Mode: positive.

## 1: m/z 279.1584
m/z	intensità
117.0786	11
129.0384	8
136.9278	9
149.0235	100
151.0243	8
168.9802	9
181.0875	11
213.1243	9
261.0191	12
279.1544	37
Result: C16H23O4+; most likely C16H22O4 as [M+H]+. No structure assigned. Likely class: Benzene and substituted derivatives. RT = 203 s.
Peak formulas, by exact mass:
149.0235 C8H5O3+
181.0875 C10H13O3+ loss of C6H10O
Ranked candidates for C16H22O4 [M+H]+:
0.06 Diisobutyl phthalate, CC(C)COC(=O)c1ccccc1C(=O)OCC(C)C
0.04 Dibutyl phthalate, CCCCOC(=O)c1ccccc1C(=O)OCCCC
0.90 not listed

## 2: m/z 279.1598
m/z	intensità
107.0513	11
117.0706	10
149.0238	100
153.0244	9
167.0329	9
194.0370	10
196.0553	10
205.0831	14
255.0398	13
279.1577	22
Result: C16H23O4+; most likely C16H22O4 as [M+H]+. No structure assigned. RT = 205 s.
Peak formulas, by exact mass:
117.0706 C9H9+
149.0238 C8H5O3+
167.0329 C8H7O4+
279.1577 C16H23O4+ (precursor)
Ranked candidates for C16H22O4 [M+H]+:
0.09 Dibutyl phthalate, CCCCOC(=O)c1ccccc1C(=O)OCCCC
0.03 2-O-butan-2-yl 1-O-butyl benzene-1,2-dicarboxylate, CCCCOC(=O)c1ccccc1C(=O)OC(C)CC
0.88 not listed

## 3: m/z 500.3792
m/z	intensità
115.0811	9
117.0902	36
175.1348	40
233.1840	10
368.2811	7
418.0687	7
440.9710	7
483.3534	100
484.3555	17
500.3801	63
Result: Composition C24H54NO9+; not identified further. Another ion of the same compound would help confirm this. RT = 290 s.
Peak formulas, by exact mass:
117.0902 C6H13O2+
175.1348 C12H17N+•
368.2811 C21H38NO4+
483.3534 C24H51O9+ loss of NH3
500.3801 C24H54NO9+ (precursor)

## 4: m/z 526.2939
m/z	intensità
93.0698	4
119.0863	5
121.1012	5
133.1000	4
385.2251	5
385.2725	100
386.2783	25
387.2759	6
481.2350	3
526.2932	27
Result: Fragments are those of a lysophosphatidylethanolamine. Mass fits LPE 22:6, C27H44NO7P, as [M+H]+. RT = 408 s.
Peak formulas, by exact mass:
93.0698 C7H9+
119.0863 C9H11+
121.1012 C9H13+
526.2932 C27H45NO7P+ (precursor)

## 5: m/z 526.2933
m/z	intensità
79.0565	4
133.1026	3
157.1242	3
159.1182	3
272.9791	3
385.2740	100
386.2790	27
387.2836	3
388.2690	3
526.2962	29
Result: Level 3: LPE 22:6 | C27H44NO7P | [M+H]+. RT = 409 s.
Peak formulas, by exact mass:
385.2740 C25H37O3+
526.2962 C27H45NO7P+ (precursor)

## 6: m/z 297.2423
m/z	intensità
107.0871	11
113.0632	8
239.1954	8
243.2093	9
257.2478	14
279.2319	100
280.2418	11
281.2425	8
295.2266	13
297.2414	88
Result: Composition C18H33O3+; not identified further. RT = 422 s.
Peak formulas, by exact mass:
243.2093 C18H27+ loss of 3 H2O
279.2319 C18H31O2+ loss of H2O
297.2414 C18H33O3+ (precursor)

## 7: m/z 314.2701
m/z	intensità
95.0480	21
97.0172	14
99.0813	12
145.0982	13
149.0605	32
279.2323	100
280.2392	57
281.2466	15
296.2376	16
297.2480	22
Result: C18H36NO3+; most likely C18H32O3 as [M+NH4]+. No structure assigned. RT = 423 s.
Peak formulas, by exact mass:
99.0813 C6H11O+
279.2323 C18H31O2+ loss of H2O + NH3

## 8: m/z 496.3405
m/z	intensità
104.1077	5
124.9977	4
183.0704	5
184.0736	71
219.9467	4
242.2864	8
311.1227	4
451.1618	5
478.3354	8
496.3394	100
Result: Fragments are those of a lysophosphatidylcholine. Mass fits LPC 16:0, C24H50NO7P, as [M+H]+. RT = 436 s.
Peak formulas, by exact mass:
104.1077 C5H14NO+
184.0736 C5H15NO4P+
242.2864 C16H36N+
496.3394 C24H51NO7P+ (precursor)

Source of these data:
Instrument: maXis
Sample: run type: blank
Project: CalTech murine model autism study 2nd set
